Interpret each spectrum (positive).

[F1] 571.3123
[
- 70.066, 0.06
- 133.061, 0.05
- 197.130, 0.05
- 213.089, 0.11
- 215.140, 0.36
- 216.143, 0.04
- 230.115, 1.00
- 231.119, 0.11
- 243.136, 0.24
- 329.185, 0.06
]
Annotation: Likely formula C25H42N6O9 ([M+H]+, ion C25H43N6O9+). Estimated probability 0.99. Elutes at 151 s.
Peak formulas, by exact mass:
- m/z 70.066 C4H8N+
- m/z 133.061 C4H9N2O3+
- m/z 197.130 C10H17N2O2+
- m/z 215.140 C10H19N2O3+
Candidates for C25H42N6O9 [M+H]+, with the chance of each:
- 0.49 CCC(C)C(NC(=O)C(N)CCC(=O)O)C(=O)NC(C(=O)N1CCCC1C(=O)NC(CC(N)=O)C(=O)O)C(C)C
- 0.51 something else

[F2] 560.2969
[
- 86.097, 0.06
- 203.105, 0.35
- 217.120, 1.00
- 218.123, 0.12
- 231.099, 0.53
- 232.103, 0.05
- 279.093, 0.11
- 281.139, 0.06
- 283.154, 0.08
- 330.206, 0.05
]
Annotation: Likely formula C24H41N5O10 ([M+H]+, ion C24H42N5O10+). Estimated probability 0.98. Elutes at 159 s.
Peak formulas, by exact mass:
- m/z 86.097 C5H12N+
- m/z 203.105 C8H15N2O4+
- m/z 217.120 C9H17N2O4+
- m/z 231.099 C9H15N2O5+
Candidates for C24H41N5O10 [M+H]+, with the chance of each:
- 0.12 CCC(C)C(NC(=O)C(CCC(=O)O)NC(=O)C(N)C(C)O)C(=O)N1CCCC1C(=O)NC(C(=O)O)C(C)O (in silico)
- 0.07 CC(C)CC(NC(=O)C(CCC(=O)O)NC(=O)C(N)C(C)O)C(=O)N1CCCC1C(=O)NC(C(=O)O)C(C)O (in silico)
- 0.81 something else

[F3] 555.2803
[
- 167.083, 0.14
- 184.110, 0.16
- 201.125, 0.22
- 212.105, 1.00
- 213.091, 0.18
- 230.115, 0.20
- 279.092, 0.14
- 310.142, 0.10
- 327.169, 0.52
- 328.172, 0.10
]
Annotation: Likely formula C24H38N6O9 ([M+H]+, ion C24H39N6O9+). Likely class: Polypeptides. Estimated probability 0.96. Elutes at 160 s.
Peak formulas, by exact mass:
- m/z 167.083 C8H11N2O2+
- m/z 201.125 C9H17N2O3+
- m/z 230.115 C9H16N3O4+
- m/z 310.142 C14H20N3O5+
Candidates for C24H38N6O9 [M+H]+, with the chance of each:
- 0.07 CCC(C)C(NC(=O)C(N)CC(=O)O)C(=O)N1CCCC1C(=O)NC(CC(N)=O)C(=O)N1CCCC1C(=O)O (in silico)
- 0.03 CC(C)CC(NC(=O)C(N)CC(=O)O)C(=O)N1CCCC1C(=O)NC(CC(N)=O)C(=O)N1CCCC1C(=O)O (in silico)
- 0.90 something else

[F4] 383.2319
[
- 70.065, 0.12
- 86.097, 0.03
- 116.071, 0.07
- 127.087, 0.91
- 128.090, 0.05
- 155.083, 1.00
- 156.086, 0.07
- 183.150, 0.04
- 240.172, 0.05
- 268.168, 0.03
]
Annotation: Likely formula C18H30N4O5 ([M+H]+, ion C18H31N4O5+). Likely class: Polypeptides. Estimated probability 1.00. Elutes at 164 s.
Peak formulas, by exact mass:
- m/z 70.065 C4H8N+
- m/z 116.071 C5H10NO2+
- m/z 127.087 C6H11N2O+
- m/z 155.083 C7H11N2O2+
- m/z 183.150 C10H19N2O+
- m/z 240.172 C12H22N3O2+
Candidates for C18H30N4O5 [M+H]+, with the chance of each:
- 0.18 CCC(C)C(NC(=O)C1CCCN1C(=O)CN)C(=O)N1CCCC1C(=O)O
- 0.08 CC(C)CC(NC(=O)C1CCCN1C(=O)CN)C(=O)N1CCCC1C(=O)O (in silico)
- 0.74 something else

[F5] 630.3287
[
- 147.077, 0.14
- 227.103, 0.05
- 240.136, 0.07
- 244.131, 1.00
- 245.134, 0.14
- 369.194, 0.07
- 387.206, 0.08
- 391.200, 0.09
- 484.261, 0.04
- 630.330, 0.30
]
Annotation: Likely formula C30H43N7O8 ([M+H]+, ion C30H44N7O8+). Estimated probability 0.99. Elutes at 164 s.
Peak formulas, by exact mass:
- m/z 147.077 C5H11N2O3+
- m/z 240.136 C11H18N3O3+
- m/z 630.330 C30H44N7O8+ (precursor)
Candidates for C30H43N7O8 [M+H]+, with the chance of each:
- 0.23 NCCCCC(NC(=O)C1CCC(=O)N1)C(=O)NC(Cc1ccccc1)C(=O)N1CCCC1C(=O)NC(CCC(N)=O)C(=O)O (in silico)
- 0.77 something else

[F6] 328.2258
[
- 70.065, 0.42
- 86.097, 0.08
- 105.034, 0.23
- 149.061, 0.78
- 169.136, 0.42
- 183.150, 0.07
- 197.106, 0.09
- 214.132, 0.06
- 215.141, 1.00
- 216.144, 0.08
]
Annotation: Likely formula C16H29N3O4 ([M+H]+, ion C16H30N3O4+). Estimated probability 0.99. Elutes at 165 s.
Peak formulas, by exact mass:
- m/z 70.065 C4H8N+
- m/z 86.097 C5H12N+
- m/z 105.034 C7H5O+
- m/z 149.061 C9H9O2+
- m/z 183.150 C10H19N2O+
- m/z 197.106 C13H13N2+
- m/z 215.141 C10H19N2O3+

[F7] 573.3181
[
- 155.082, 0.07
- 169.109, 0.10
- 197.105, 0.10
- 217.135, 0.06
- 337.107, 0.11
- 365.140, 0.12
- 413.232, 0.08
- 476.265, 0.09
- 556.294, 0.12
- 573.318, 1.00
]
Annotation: Likely formula C27H40N8O6 ([M+H]+, ion C27H41N8O6+). Estimated probability 0.92. Elutes at 168 s.
Peak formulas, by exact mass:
- m/z 155.082 C7H11N2O2+
- m/z 169.109 C7H13N4O+
- m/z 197.105 C8H13N4O2+
- m/z 217.135 C13H17N2O+
- m/z 337.107 C20H17O5+
- m/z 556.294 C27H38N7O6+
- m/z 573.318 C27H41N8O6+ (precursor)
Candidates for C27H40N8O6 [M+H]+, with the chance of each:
- 0.10 NC(N)=NCCCC(N)C(=O)NCC(=O)N1CCCC1C(=O)NC(Cc1ccccc1)C(=O)N1CCCC1C(=O)O
- 0.90 something else

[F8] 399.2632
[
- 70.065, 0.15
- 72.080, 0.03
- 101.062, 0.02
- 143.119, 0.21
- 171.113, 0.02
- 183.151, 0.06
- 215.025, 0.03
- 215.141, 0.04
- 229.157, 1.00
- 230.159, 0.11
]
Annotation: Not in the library, but it fragments like diprotin A (CCC(C)C(N)C(=O)N1CCCC1C(=O)NC(C(=O)O)C(C)CC) offset by +57.0215 = +C2H3NO. That gives C19H34N4O5 ([M+H]+). The link is tentative. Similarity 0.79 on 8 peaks. Elutes at 175 s.
Peak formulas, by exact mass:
- m/z 70.065 C4H8N+
- m/z 72.080 C4H10N+
- m/z 143.119 C7H15N2O+
- m/z 183.151 C10H19N2O+
- m/z 229.157 C11H21N2O3+

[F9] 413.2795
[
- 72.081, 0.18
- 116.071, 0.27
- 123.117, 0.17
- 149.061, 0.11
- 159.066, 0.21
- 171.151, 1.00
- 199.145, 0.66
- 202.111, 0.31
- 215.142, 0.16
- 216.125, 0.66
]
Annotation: Likely formula C20H36N4O5 ([M+H]+, ion C20H37N4O5+). Estimated probability 0.91. Elutes at 177 s.
Peak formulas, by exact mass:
- m/z 72.081 C4H10N+
- m/z 116.071 C5H10NO2+
- m/z 123.117 C9H15+
- m/z 149.061 C9H9O2+
- m/z 171.151 C9H19N2O+
- m/z 199.145 C10H19N2O2+
- m/z 216.125 C10H18NO4+
Candidates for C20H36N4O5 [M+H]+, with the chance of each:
- 0.19 CC(C)C(N)C(=O)NC(C(=O)NC(C(=O)N1CCCC1C(=O)O)C(C)C)C(C)C (in silico)
- 0.81 something else

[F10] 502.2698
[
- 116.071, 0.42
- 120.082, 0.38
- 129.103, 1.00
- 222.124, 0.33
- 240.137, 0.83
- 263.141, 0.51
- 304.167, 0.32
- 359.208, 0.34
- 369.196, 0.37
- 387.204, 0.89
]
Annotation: Likely formula C25H35N5O6 ([M+H]+, ion C25H36N5O6+). Estimated probability 0.97. Elutes at 180 s.
Peak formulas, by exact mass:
- m/z 116.071 C5H10NO2+
- m/z 120.082 C8H10N+
- m/z 129.103 C6H13N2O+
- m/z 222.124 C11H16N3O2+
- m/z 263.141 C14H19N2O3+
- m/z 304.167 C16H22N3O3+
- m/z 359.208 C19H27N4O3+
- m/z 387.204 C20H27N4O4+

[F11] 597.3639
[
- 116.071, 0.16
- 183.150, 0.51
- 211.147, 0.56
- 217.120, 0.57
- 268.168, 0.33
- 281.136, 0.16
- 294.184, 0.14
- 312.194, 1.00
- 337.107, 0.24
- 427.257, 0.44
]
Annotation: Likely formula C28H48N6O8 ([M+H]+, ion C28H49N6O8+). Estimated probability 0.97. Elutes at 183 s.
Peak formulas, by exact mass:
- m/z 116.071 C5H10NO2+
- m/z 183.150 C10H19N2O+
- m/z 211.147 C11H19N2O2+

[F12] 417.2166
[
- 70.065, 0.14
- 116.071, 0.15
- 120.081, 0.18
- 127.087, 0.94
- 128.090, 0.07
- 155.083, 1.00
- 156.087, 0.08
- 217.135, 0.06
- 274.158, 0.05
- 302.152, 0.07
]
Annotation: Likely formula C21H28N4O5 ([M+H]+, ion C21H29N4O5+). Likely class: Polypeptides. Estimated probability 0.99. Elutes at 184 s.
Peak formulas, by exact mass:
- m/z 70.065 C4H8N+
- m/z 116.071 C5H10NO2+
- m/z 120.081 C8H10N+
- m/z 127.087 C6H11N2O+
- m/z 155.083 C7H11N2O2+
- m/z 217.135 C13H17N2O+
- m/z 274.158 C20H20N+
- m/z 302.152 C16H20N3O3+
Candidates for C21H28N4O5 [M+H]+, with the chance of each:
- 0.21 NCC(=O)N1CCCC1C(=O)NC(Cc1ccccc1)C(=O)N1CCCC1C(=O)O (in silico)
- 0.79 something else

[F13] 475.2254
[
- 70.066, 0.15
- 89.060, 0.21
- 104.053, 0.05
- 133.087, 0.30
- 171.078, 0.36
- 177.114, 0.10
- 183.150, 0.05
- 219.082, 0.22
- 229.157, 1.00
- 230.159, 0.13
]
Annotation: Likely formula C20H34N4O7S ([M+H]+, ion C20H35N4O7S+). Estimated probability 0.96. Elutes at 185 s.
Peak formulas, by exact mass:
- m/z 70.066 C4H8N+
- m/z 89.060 C4H9O2+
- m/z 104.053 C4H10NS+
- m/z 133.087 C6H13O3+
- m/z 171.078 C7H11N2O3+
- m/z 183.150 C10H19N2O+
- m/z 229.157 C11H21N2O3+
Candidates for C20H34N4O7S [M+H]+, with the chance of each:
- 0.12 CCC(C)C(NC(=O)C1CCCN1C(=O)C(CCSC)NC(=O)C(N)CC(=O)O)C(=O)O (in silico)
- 0.04 CSCCC(NC(=O)C(N)CC(=O)O)C(=O)N1CCCC1C(=O)NC(CC(C)C)C(=O)O (in silico)
- 0.84 something else

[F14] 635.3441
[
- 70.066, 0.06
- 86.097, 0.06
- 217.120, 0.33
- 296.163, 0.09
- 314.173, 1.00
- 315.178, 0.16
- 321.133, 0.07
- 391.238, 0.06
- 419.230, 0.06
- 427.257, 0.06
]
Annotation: Likely formula C30H46N6O9 ([M+H]+, ion C30H47N6O9+). Estimated probability 0.91. Elutes at 189 s.
Peak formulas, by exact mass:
- m/z 70.066 C4H8N+
- m/z 86.097 C5H12N+
Candidates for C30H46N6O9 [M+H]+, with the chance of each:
- 0.13 CC(C)CC(NC(=O)C1CCCN1C(=O)C1CCC(=O)N1)C(=O)N1CCCC1C(=O)N1CCCC1C(=O)NC(C(=O)O)C(C)O (in silico)
- 0.03 CCC(C)C(NC(=O)C1CCCN1C(=O)C1CCC(=O)N1)C(=O)N1CCCC1C(=O)N1CCCC1C(=O)NC(C(=O)O)C(C)O (in silico)
- 0.84 something else

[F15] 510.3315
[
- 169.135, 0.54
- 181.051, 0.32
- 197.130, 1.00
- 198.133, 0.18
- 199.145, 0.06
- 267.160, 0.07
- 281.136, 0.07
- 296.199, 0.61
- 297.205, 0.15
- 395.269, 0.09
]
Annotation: Likely formula C25H43N5O6 ([M+H]+, ion C25H44N5O6+). Estimated probability 0.97. Elutes at 189 s.
Peak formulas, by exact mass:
- m/z 169.135 C9H17N2O+
- m/z 197.130 C10H17N2O2+
- m/z 199.145 C10H19N2O2+
- m/z 296.199 C15H26N3O3+
- m/z 395.269 C20H35N4O4+
Candidates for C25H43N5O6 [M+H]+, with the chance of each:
- 0.16 CC(C)C(NC(=O)C1CCCN1)C(=O)NC(C(=O)NC(C(=O)N1CCCC1C(=O)O)C(C)C)C(C)C (in silico)
- 0.08 CC(C)C(N)C(=O)NC(C(=O)N1CCCC1C(=O)NC(C(=O)N1CCCC1C(=O)O)C(C)C)C(C)C
- 0.07 CC(C)C(N)C(=O)NC(C(=O)NC(C(=O)N1CCCC1C(=O)N1CCCC1C(=O)O)C(C)C)C(C)C
- 0.69 something else

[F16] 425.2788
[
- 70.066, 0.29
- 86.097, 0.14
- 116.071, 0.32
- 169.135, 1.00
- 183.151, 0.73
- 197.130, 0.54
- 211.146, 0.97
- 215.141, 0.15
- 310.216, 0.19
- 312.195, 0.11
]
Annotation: Likely formula C21H36N4O5 ([M+H]+, ion C21H37N4O5+). Estimated probability 1.00. Elutes at 190 s.
Peak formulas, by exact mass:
- m/z 70.066 C4H8N+
- m/z 86.097 C5H12N+
- m/z 116.071 C5H10NO2+
- m/z 169.135 C9H17N2O+
- m/z 183.151 C10H19N2O+
- m/z 197.130 C10H17N2O2+
- m/z 211.146 C11H19N2O2+
- m/z 215.141 C10H19N2O3+
Candidates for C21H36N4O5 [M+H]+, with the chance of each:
- 0.14 CC(C)CC(N)C(=O)N1CCCC1C(=O)NC(C(=O)N1CCCC1C(=O)O)C(C)C (in silico)
- 0.04 CCC(C)C(N)C(=O)N1CCCC1C(=O)NC(C(=O)N1CCCC1C(=O)O)C(C)C (in silico)
- 0.82 something else

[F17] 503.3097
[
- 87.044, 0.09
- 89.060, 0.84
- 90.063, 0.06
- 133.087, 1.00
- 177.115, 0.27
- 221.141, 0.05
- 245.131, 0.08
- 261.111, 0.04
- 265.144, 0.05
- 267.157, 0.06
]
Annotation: Ion formula C22H47O12+; adduct and structure open. Estimated probability 0.99. Elutes at 192 s.
Peak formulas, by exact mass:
- m/z 87.044 C4H7O2+
- m/z 89.060 C4H9O2+
- m/z 133.087 C6H13O3+
- m/z 245.131 C19H17+
- m/z 261.111 C15H17O4+
- m/z 265.144 C15H21O4+

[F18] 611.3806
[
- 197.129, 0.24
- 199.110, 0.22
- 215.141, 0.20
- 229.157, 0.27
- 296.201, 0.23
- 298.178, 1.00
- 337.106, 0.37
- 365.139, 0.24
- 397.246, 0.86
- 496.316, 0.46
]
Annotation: Likely formula C29H50N6O8 ([M+H]+, ion C29H51N6O8+). Likely class: Polypeptides. Estimated probability 0.95. Elutes at 195 s.
Peak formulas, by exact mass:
- m/z 197.129 C10H17N2O2+
- m/z 215.141 C10H19N2O3+
- m/z 229.157 C11H21N2O3+
- m/z 296.201 C20H26NO+
- m/z 298.178 C14H24N3O4+
- m/z 337.106 C15H17N2O7+
- m/z 397.246 C19H33N4O5+
- m/z 496.316 C24H42N5O6+
Candidates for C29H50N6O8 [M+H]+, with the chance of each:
- 0.15 CC(C)C(NC(=O)C(NC(=O)C1CCCN1C(=O)C(N)C(C)O)C(C)C)C(=O)NC(C(=O)N1CCCC1C(=O)O)C(C)C (in silico)
- 0.85 something else

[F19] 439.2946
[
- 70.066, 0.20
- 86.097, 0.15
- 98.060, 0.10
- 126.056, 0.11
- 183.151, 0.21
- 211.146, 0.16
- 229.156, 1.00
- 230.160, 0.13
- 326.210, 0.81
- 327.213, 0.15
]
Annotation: Likely formula C22H38N4O5 ([M+H]+, ion C22H39N4O5+). Estimated probability 1.00. Elutes at 195 s.
Peak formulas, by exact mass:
- m/z 70.066 C4H8N+
- m/z 86.097 C5H12N+
- m/z 98.060 C5H8NO+
- m/z 126.056 C6H8NO2+
- m/z 183.151 C10H19N2O+
- m/z 211.146 C11H19N2O2+
- m/z 229.156 C11H21N2O3+
Candidates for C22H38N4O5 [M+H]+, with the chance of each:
- 0.13 CC(C)CC(N)C(=O)N1CCCC1C(=O)N1CCCC1C(=O)NC(CC(C)C)C(=O)O
- 0.06 CCC(C)C(N)C(=O)N1CCCC1C(=O)N1CCCC1C(=O)NC(CC(C)C)C(=O)O (in silico)
- 0.05 CCC(C)C(N)C(=O)N1CCCC1C(=O)N1CCCC1C(=O)NC(C(=O)O)C(C)CC (in silico)
- 0.04 CCC(C)C(NC(=O)C1CCCN1C(=O)C1CCCN1C(=O)C(N)CC(C)C)C(=O)O (in silico)
- 0.72 something else

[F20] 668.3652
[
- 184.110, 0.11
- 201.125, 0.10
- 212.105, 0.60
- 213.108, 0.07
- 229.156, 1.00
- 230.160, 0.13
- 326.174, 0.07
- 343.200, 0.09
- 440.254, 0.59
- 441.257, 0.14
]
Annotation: Likely formula C30H49N7O10 ([M+H]+, ion C30H50N7O10+). Estimated probability 1.00. Elutes at 199 s.
Peak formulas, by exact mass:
- m/z 184.110 C8H14N3O2+
- m/z 201.125 C9H17N2O3+
- m/z 212.105 C9H14N3O3+
- m/z 229.156 C11H21N2O3+

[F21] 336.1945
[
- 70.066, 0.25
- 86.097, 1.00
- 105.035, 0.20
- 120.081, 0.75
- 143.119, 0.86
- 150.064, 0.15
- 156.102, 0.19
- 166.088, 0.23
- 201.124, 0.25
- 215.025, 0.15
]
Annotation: Likely formula C17H25N3O4 ([M+H]+, ion C17H26N3O4+). Estimated probability 0.92. Elutes at 202 s.
Peak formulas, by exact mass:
- m/z 70.066 C4H8N+
- m/z 86.097 C5H12N+
- m/z 105.035 C7H5O+
- m/z 120.081 C8H10N+
- m/z 143.119 C7H15N2O+
- m/z 156.102 C8H14NO2+
- m/z 166.088 C9H12NO2+
- m/z 201.124 C9H17N2O3+
Candidates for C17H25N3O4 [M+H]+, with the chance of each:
- 0.30 Gly-Leu-Phe, CC(C)CC(NC(=O)CN)C(=O)NC(Cc1ccccc1)C(=O)O
- 0.17 Leu-Gly-Phe, CC(C)CC(N)C(=O)NCC(=O)NC(Cc1ccccc1)C(=O)O
- 0.53 something else

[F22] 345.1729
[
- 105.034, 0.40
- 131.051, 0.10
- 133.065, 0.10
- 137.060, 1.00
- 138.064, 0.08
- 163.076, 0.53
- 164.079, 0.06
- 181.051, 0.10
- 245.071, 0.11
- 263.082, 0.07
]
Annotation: Ion formula C20H25O5+; adduct and structure open. Estimated probability 1.00. Elutes at 205 s.
Peak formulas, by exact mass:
- m/z 105.034 C7H5O+
- m/z 133.065 C9H9O+
- m/z 137.060 C8H9O2+
- m/z 163.076 C10H11O2+
- m/z 181.051 C9H9O4+

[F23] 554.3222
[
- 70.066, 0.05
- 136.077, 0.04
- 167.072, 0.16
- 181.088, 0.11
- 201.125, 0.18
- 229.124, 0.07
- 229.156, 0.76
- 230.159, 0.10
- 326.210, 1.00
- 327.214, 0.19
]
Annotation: Likely formula C26H43N5O8 ([M+H]+, ion C26H44N5O8+). Estimated probability 0.90. Elutes at 208 s.
Peak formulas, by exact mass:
- m/z 70.066 C4H8N+
- m/z 136.077 C8H10NO+
- m/z 167.072 C9H11O3+
- m/z 181.088 C10H13O3+
- m/z 201.125 C9H17N2O3+
- m/z 229.124 C15H17O2+
- m/z 229.156 C11H21N2O3+
Candidates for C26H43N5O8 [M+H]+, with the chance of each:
- 0.08 CCC(C)C(NC(=O)C1CCCN1C(=O)C1CCCN1C(=O)C(NC(=O)C(N)CC(=O)O)C(C)CC)C(=O)O (in silico)
- 0.03 CCC(C)C(NC(=O)C(N)CC(=O)O)C(=O)N1CCCC1C(=O)N1CCCC1C(=O)NC(CC(C)C)C(=O)O (in silico)
- 0.89 something else

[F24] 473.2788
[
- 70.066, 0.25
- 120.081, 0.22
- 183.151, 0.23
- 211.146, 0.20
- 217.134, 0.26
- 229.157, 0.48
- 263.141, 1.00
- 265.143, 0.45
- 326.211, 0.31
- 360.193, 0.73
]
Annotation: Likely formula C25H36N4O5 ([M+H]+, ion C25H37N4O5+). Likely class: Polypeptides. Estimated probability 0.95. Elutes at 214 s.
Peak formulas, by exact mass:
- m/z 70.066 C4H8N+
- m/z 120.081 C8H10N+
- m/z 183.151 C10H19N2O+
- m/z 211.146 C11H19N2O2+
- m/z 217.134 C13H17N2O+
- m/z 229.157 C11H21N2O3+
- m/z 263.141 C14H19N2O3+
- m/z 360.193 C19H26N3O4+
Candidates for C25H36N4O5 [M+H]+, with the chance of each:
- 0.06 CCC(C)C(N)C(=O)N1CCCC1C(=O)N1CCCC1C(=O)NC(Cc1ccccc1)C(=O)O (in silico)
- 0.05 CC(C)CC(N)C(=O)N1CCCC1C(=O)N1CCCC1C(=O)NC(Cc1ccccc1)C(=O)O (in silico)
- 0.89 something else

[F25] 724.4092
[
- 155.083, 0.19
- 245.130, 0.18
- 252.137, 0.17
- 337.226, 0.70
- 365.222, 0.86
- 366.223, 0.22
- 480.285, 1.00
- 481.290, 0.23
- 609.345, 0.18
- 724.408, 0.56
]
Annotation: Likely formula C37H53N7O8 ([M+H]+, ion C37H54N7O8+). Estimated probability 0.99. Elutes at 223 s.
Peak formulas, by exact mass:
- m/z 155.083 C7H11N2O2+
- m/z 245.130 C14H17N2O2+
- m/z 724.408 C37H54N7O8+ (precursor)
Candidates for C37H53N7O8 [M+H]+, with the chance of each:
- 0.15 CCC(C)C(NC(=O)C1CCCN1C(=O)CNC(=O)C1CCCN1C(=O)C(Cc1ccccc1)NC(=O)C1CCCN1)C(=O)N1CCCC1C(=O)O (in silico)
- 0.03 CC(C)CC(NC(=O)C1CCCN1C(=O)CNC(=O)C1CCCN1C(=O)C(Cc1ccccc1)NC(=O)C1CCCN1)C(=O)N1CCCC1C(=O)O (in silico)
- 0.82 something else

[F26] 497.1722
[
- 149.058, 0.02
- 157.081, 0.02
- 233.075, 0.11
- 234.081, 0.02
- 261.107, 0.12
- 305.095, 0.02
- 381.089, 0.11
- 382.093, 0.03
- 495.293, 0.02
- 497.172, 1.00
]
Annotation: No confident match or formula. Elutes at 338 s.

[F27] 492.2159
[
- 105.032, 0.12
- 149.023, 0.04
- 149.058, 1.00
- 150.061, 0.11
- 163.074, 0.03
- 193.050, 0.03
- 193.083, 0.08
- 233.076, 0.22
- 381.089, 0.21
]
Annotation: Unassigned. Elutes at 341 s.

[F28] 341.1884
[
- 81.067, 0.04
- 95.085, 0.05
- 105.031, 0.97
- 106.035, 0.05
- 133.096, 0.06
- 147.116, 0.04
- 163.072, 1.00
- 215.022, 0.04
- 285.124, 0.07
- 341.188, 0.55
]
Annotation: No annotation. Elutes at 354 s.

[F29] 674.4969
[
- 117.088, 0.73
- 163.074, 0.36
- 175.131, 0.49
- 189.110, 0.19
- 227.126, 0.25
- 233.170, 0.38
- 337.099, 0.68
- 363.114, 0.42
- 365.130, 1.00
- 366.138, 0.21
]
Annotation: Not annotated. Elutes at 357 s.

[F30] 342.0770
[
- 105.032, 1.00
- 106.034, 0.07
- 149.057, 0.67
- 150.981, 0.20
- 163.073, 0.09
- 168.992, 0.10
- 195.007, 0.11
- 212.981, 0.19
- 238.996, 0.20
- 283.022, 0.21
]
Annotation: Unknown. Elutes at 360 s.

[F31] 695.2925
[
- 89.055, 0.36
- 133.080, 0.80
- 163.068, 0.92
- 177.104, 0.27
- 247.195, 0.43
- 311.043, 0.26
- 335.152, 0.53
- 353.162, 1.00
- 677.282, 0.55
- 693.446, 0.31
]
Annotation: Ion C36H44FN4O7S+; neutral C36H43FN4O7S, RDBE 17; structure open. Elutes at 411 s.
Peak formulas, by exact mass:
- m/z 133.080 C5H13N2S+
- m/z 163.068 C9H8FN2+
- m/z 677.282 C36H42FN4O6S+

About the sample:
Organism or sample type: Homo sapiens
MS platform: maXis
Preparation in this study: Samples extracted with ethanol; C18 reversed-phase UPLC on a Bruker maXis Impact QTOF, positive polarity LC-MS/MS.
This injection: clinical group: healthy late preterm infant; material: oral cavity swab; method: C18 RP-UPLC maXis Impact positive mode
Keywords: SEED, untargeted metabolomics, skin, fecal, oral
